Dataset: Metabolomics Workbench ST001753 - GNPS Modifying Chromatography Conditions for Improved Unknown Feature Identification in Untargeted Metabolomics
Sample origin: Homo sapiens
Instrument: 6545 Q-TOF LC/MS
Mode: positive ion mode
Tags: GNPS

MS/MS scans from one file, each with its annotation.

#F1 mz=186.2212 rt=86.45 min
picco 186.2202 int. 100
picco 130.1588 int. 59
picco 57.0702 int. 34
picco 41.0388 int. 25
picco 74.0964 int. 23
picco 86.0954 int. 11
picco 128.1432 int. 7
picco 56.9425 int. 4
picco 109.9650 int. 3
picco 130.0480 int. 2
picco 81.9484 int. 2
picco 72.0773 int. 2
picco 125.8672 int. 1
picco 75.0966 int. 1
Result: Composition C12H28N+; not identified further.
Fragment ions: 41.0388 C3H5+; 57.0702 C4H9+; 74.0964 C4H12N+; 86.0954 C5H12N+; 128.1432 C8H18N+; 130.1588 C8H20N+; 186.2202 precursor

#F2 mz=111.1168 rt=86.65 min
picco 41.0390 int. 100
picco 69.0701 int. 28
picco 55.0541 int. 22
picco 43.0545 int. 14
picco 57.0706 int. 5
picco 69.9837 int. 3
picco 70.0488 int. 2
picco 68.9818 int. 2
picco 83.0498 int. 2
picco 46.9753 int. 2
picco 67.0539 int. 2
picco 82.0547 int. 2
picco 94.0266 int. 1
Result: Composition C8H15+; not identified further.
Fragment ions: 41.0390 C3H5+; 43.0545 C3H7+; 55.0541 C4H7+; 57.0706 C4H9+; 69.0701 C5H9+

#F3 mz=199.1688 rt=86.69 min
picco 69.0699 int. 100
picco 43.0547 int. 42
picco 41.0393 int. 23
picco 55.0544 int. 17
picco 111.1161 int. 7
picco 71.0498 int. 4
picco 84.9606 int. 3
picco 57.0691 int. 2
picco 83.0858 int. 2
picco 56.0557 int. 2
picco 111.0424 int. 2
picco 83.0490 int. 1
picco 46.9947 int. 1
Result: Composition C12H23O2+; not identified further.
Fragment ions: 41.0393 C3H5+; 43.0547 C3H7+; 55.0544 C4H7+; 69.0699 C5H9+; 71.0498 C4H7O+; 111.1161 C8H15+
Possible structures for C12H24O3 [M+H-H2O]+ (probability): 0.11 CC(C)C(=O)OCC(C)(C)C(O)C(C)C; 0.89 none of these

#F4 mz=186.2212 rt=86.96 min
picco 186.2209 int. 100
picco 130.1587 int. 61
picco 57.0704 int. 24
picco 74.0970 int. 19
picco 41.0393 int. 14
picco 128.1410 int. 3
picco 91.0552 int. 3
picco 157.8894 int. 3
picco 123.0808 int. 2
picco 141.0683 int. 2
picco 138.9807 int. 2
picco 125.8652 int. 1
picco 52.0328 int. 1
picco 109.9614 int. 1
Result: Composition C12H28N+; not identified further.
Fragment ions: 41.0393 C3H5+; 57.0704 C4H9+; 74.0970 C4H12N+; 130.1587 C8H20N+; 186.2209 precursor

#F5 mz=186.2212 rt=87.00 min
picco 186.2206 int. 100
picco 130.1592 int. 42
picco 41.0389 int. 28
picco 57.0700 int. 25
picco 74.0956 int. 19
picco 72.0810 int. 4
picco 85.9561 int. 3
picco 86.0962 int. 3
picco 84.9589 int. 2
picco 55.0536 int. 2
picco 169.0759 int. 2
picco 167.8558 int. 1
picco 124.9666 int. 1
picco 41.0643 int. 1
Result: Composition C12H28N+; not identified further.
Fragment ions: 41.0389 C3H5+; 55.0536 C4H7+; 57.0700 C4H9+; 72.0810 C4H10N+; 74.0956 C4H12N+; 86.0962 C5H12N+; 130.1592 C8H20N+; 186.2206 precursor

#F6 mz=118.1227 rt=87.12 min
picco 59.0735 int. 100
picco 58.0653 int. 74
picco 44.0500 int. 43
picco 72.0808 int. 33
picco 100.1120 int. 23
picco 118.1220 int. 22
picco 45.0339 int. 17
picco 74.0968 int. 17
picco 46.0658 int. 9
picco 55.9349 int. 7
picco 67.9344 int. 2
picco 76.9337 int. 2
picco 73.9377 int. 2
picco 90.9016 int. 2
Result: Composition C6H16NO+; not identified further. Class: Organonitrogen compounds.
Fragment ions: 44.0500 C2H6N+; 45.0339 C2H5O+; 46.0658 C2H8N+; 58.0653 C3H8N+; 72.0808 C4H10N+; 74.0968 C4H12N+; 100.1120 C6H14N+; 118.1220 precursor

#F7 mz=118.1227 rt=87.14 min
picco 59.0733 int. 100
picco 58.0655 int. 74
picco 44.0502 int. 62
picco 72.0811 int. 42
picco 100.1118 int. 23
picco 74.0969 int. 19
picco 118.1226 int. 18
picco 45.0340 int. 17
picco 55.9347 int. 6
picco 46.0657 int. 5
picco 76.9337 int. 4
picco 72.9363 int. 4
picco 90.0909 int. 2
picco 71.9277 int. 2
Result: Composition C6H16NO+; not identified further.
Fragment ions: 44.0502 C2H6N+; 45.0340 C2H5O+; 46.0657 C2H8N+; 58.0655 C3H8N+; 72.0811 C4H10N+; 74.0969 C4H12N+; 100.1118 C6H14N+; 118.1226 precursor

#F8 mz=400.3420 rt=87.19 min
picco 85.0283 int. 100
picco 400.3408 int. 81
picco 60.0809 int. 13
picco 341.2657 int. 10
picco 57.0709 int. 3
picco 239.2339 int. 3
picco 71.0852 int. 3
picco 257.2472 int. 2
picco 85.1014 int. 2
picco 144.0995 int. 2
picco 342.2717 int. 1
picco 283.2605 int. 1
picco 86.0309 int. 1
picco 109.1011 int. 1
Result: Composition C23H46NO4+; not identified further.
Fragment ions: 60.0809 C3H10N+; 85.0283 C4H5O2+; 341.2657 C20H37O4+; 400.3408 precursor

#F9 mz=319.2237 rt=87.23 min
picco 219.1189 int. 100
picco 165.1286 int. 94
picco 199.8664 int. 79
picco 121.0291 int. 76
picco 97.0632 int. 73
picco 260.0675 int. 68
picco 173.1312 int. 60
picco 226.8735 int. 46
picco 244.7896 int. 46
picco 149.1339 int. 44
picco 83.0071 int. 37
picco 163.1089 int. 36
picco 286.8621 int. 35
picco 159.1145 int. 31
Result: Unassigned.

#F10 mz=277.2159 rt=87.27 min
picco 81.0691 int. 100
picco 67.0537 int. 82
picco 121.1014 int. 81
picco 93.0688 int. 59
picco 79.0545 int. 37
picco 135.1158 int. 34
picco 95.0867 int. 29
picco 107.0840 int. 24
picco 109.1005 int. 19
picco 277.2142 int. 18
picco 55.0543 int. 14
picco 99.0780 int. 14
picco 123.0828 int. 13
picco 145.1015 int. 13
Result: Composition C18H29O2+; not identified further.
Fragment ions: 55.0543 C4H7+; 67.0537 C5H7+; 79.0545 C6H7+; 81.0691 C6H9+; 93.0688 C7H9+; 109.1005 C8H13+; 121.1014 C9H13+; 135.1158 C10H15+; 145.1015 C11H13+; 277.2142 precursor

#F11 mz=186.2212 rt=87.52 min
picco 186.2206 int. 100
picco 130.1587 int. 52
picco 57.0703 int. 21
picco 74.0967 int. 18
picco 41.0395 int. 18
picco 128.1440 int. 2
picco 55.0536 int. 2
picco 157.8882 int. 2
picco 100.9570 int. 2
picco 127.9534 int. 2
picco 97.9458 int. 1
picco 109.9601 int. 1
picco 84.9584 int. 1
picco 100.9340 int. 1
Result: Composition C12H28N+; not identified further.
Fragment ions: 57.0703 C4H9+; 74.0967 C4H12N+; 128.1440 C8H18N+; 130.1587 C8H20N+; 186.2206 precursor

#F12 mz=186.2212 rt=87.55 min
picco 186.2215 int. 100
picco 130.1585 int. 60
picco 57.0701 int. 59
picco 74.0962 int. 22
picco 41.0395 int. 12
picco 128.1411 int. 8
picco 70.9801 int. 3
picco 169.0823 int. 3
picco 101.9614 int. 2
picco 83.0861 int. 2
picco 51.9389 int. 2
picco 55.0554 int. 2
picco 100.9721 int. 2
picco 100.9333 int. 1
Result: Composition C12H28N+; not identified further. Class: Organonitrogen compounds.
Fragment ions: 57.0701 C4H9+; 74.0962 C4H12N+; 130.1585 C8H20N+; 186.2215 precursor

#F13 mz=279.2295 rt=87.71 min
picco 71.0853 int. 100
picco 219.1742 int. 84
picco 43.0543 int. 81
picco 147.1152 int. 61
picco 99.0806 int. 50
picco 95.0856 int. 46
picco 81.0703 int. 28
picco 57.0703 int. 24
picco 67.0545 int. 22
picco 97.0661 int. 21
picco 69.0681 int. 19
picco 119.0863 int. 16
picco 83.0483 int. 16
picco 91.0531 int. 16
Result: Composition C18H31O2+; not identified further.
Fragment ions: 43.0543 C3H7+; 57.0703 C4H9+; 67.0545 C5H7+; 71.0853 C5H11+; 81.0703 C6H9+; 83.0483 C5H7O+; 91.0531 C7H7+; 95.0856 C7H11+; 99.0806 C6H11O+; 219.1742 C15H23O+

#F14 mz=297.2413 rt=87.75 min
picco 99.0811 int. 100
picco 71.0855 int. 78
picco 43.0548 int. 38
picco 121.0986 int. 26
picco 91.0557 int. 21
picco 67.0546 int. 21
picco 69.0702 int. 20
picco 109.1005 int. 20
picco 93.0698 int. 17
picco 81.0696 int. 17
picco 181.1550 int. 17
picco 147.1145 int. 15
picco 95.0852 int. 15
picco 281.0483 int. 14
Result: C18H33O3+; most likely C18H32O3 as [M+H]+. No structure assigned.
Fragment ions: 43.0548 C3H7+; 67.0546 C5H7+; 69.0702 C5H9+; 71.0855 C5H11+; 81.0696 C6H9+; 93.0698 C7H9+; 95.0852 C7H11+; 99.0811 C6H11O+; 109.1005 C8H13+

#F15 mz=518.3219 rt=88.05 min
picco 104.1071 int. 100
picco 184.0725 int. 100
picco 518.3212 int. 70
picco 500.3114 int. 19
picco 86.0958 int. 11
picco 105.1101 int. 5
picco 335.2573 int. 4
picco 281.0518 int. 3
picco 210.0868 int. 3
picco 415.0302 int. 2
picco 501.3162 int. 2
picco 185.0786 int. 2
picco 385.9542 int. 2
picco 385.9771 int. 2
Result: Fragments are those of a lysophosphatidylcholine. Mass fits LPC 18:3, C26H48NO7P, as [M+H]+. Double-bond position and branching are not determined.
Fragment ions: 86.0958 C5H12N+; 104.1071 C5H14NO+; 184.0725 C5H15NO4P+; 500.3114 C26H47NO6P+; 518.3212 precursor

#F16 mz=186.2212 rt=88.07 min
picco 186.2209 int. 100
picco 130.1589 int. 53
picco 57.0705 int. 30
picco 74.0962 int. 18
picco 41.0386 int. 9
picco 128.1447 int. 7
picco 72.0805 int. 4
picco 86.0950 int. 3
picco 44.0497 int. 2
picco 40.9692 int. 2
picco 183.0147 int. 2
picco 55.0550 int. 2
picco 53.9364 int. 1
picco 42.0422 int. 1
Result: Composition C12H28N+; not identified further.
Fragment ions: 41.0386 C3H5+; 44.0497 C2H6N+; 57.0705 C4H9+; 72.0805 C4H10N+; 74.0962 C4H12N+; 130.1589 C8H20N+; 186.2209 precursor

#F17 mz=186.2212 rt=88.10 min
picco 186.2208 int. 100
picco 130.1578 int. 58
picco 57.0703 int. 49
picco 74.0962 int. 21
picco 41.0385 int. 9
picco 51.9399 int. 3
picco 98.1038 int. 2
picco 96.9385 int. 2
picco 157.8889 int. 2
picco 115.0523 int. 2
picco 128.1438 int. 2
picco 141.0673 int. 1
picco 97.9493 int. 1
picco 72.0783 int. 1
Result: Composition C12H28N+; not identified further.
Fragment ions: 41.0385 C3H5+; 57.0703 C4H9+; 74.0962 C4H12N+; 130.1578 C8H20N+; 186.2208 precursor

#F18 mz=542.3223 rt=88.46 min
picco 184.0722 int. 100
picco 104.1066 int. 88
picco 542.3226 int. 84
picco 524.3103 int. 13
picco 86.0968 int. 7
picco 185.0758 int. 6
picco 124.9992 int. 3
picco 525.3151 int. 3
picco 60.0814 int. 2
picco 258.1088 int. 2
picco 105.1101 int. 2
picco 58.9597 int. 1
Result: [M+H]+ of LPC 20:5, C28H48NO7P (rule-based lipid annotation). Double-bond position and branching are not determined.
Fragment ions: 86.0968 C5H12N+; 104.1066 C5H14NO+; 184.0722 C5H15NO4P+; 524.3103 C28H47NO6P+; 542.3226 precursor

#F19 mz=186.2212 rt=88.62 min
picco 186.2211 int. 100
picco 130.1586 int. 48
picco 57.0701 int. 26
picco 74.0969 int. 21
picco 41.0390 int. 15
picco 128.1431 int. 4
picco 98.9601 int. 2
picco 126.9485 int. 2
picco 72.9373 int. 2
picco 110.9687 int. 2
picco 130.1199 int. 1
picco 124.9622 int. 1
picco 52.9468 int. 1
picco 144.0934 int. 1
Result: Composition C12H28N+; not identified further. Class: Organonitrogen compounds.
Fragment ions: 41.0390 C3H5+; 57.0701 C4H9+; 74.0969 C4H12N+; 128.1431 C8H18N+; 130.1586 C8H20N+; 186.2211 precursor

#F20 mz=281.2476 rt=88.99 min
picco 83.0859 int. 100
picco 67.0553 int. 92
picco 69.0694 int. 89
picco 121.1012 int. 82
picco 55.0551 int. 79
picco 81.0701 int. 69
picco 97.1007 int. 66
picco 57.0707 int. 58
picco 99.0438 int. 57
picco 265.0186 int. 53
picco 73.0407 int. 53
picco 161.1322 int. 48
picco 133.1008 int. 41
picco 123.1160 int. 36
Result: Composition C18H33O2+; not identified further.
Fragment ions: 69.0694 C5H9+; 81.0701 C6H9+; 83.0859 C6H11+; 97.1007 C7H13+; 99.0438 C5H7O2+; 121.1012 C9H13+; 123.1160 C9H15+; 133.1008 C10H13+

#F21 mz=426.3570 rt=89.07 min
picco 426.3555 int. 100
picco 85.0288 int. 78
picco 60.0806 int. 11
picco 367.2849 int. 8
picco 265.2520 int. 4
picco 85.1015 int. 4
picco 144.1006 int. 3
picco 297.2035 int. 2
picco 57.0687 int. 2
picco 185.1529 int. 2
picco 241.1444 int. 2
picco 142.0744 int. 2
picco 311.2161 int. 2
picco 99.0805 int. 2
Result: Composition C25H48NO4+; not identified further. Class: Fatty Acyls.
Fragment ions: 60.0806 C3H10N+; 85.0288 C4H5O2+; 85.1015 C6H13+; 144.1006 C7H14NO2+; 265.2520 C18H33O+; 367.2849 C22H39O4+; 426.3555 precursor

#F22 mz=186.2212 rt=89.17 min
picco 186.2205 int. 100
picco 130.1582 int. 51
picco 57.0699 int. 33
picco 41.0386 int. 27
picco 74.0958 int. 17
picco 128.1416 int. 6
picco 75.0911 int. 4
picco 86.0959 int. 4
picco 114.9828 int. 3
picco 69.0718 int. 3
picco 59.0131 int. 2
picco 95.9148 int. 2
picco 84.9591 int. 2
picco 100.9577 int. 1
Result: Composition C12H28N+; not identified further.
Fragment ions: 41.0386 C3H5+; 57.0699 C4H9+; 74.0958 C4H12N+; 86.0959 C5H12N+; 130.1582 C8H20N+; 186.2205 precursor

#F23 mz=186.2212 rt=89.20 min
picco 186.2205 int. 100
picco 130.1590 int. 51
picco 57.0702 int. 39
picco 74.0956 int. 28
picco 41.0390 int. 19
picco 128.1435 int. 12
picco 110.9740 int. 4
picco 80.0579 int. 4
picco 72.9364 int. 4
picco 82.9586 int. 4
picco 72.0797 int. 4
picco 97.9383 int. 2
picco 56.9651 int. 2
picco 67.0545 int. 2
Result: Composition C12H28N+; not identified further.
Fragment ions: 41.0390 C3H5+; 57.0702 C4H9+; 72.0797 C4H10N+; 74.0956 C4H12N+; 128.1435 C8H18N+; 130.1590 C8H20N+; 186.2205 precursor

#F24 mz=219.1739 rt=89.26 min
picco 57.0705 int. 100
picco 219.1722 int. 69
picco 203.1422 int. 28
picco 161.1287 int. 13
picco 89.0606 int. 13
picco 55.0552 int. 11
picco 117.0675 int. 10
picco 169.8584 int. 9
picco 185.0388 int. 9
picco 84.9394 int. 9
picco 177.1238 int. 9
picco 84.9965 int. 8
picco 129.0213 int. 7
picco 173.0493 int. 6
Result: Composition C15H23O+; not identified further.
Fragment ions: 57.0705 C4H9+; 203.1422 C14H19O+; 219.1722 precursor

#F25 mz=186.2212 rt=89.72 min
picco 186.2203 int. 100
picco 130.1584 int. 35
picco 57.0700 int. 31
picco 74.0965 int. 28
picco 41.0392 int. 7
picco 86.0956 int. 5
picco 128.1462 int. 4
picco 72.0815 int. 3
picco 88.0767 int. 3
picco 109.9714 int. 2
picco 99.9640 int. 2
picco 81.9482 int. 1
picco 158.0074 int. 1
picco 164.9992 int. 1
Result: Composition C12H28N+; not identified further.
Fragment ions: 41.0392 C3H5+; 57.0700 C4H9+; 72.0815 C4H10N+; 74.0965 C4H12N+; 86.0956 C5H12N+; 130.1584 C8H20N+; 186.2203 precursor

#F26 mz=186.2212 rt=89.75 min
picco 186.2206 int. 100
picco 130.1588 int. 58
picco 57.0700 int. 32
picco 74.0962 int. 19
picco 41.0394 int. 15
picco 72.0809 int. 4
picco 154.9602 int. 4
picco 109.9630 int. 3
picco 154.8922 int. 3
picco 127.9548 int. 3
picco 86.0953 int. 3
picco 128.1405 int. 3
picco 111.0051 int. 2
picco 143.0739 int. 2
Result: Composition C12H28N+; not identified further. Class: Organonitrogen compounds.
Fragment ions: 41.0394 C3H5+; 57.0700 C4H9+; 72.0809 C4H10N+; 74.0962 C4H12N+; 86.0953 C5H12N+; 130.1588 C8H20N+; 186.2206 precursor

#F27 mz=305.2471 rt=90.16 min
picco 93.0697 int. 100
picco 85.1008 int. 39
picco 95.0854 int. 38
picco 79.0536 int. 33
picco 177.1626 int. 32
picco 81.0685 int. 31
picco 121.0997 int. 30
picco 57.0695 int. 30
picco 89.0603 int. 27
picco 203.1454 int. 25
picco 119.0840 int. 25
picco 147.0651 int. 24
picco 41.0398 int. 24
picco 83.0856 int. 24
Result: Composition C20H33O2+; not identified further.
Fragment ions: 57.0695 C4H9+; 79.0536 C6H7+; 83.0856 C6H11+; 85.1008 C6H13+; 93.0697 C7H9+; 95.0854 C7H11+; 177.1626 C13H21+

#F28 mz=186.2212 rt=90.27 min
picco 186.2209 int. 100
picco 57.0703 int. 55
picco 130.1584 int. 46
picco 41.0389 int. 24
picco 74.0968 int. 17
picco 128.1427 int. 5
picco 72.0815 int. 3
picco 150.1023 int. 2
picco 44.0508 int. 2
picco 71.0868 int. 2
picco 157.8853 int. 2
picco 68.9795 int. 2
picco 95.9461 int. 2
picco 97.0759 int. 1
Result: Composition C12H28N+; not identified further.
Fragment ions: 41.0389 C3H5+; 57.0703 C4H9+; 72.0815 C4H10N+; 74.0968 C4H12N+; 128.1427 C8H18N+; 130.1584 C8H20N+; 186.2209 precursor

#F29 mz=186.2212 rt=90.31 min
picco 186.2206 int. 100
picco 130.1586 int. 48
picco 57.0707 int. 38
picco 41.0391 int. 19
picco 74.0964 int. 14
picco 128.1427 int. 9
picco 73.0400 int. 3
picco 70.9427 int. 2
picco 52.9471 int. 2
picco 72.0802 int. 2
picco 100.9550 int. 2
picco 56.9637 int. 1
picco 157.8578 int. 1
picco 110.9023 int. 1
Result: Composition C12H28N+; not identified further. Class: Organonitrogen compounds.
Fragment ions: 41.0391 C3H5+; 74.0964 C4H12N+; 128.1427 C8H18N+; 130.1586 C8H20N+; 186.2206 precursor

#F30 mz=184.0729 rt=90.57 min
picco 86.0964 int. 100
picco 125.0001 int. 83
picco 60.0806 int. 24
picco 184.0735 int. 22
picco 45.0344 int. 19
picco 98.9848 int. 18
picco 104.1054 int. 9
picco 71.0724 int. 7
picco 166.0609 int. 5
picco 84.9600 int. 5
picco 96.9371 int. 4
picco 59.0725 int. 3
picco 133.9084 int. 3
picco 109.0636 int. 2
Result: Composition C5H15NO4P+; not identified further.
Fragment ions: 60.0806 C3H10N+; 86.0964 C5H12N+; 98.9848 H4O4P+; 125.0001 C2H6O4P+; 184.0735 precursor
